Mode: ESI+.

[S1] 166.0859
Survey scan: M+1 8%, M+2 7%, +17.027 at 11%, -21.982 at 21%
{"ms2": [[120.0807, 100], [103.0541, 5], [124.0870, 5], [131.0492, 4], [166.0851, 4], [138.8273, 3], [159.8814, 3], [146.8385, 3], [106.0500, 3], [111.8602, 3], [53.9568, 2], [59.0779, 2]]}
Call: C9H11NO2, seen as [M+H]+; assigned to Phenylalanine, NC(Cc1ccccc1)C(=O)O. Class: Carboxylic acids and derivatives. Confidence 0.92. RT 11.7 min. Energy setting: 40.
Candidates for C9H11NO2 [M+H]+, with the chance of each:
- Phenylalanine, NC(Cc1ccccc1)C(=O)O (92%)
- other (8%)

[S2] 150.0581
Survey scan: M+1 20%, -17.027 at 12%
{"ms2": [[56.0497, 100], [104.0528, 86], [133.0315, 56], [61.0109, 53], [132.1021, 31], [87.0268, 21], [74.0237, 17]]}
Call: C5H11NO2S, seen as [M+H]+. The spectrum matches Methionine, CSCCC(N)C(=O)O (MSI level 2). Isomers are not excluded. (Organic acids and derivatives > Carboxylic acids and derivatives). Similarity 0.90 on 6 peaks. RT 11.7 min. Energy setting: 40.

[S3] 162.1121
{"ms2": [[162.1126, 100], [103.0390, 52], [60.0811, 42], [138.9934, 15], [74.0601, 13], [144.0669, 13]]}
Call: Composition C7H16NO3+; not identified further. Confidence 0.97. RT 11.6 min. Energy setting: 40.

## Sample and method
Organism: Mus musculus
Mass spectrometer: Thermo Q Exactive Orbitrap
Genotype: control (Arg1fl/fl)
Material: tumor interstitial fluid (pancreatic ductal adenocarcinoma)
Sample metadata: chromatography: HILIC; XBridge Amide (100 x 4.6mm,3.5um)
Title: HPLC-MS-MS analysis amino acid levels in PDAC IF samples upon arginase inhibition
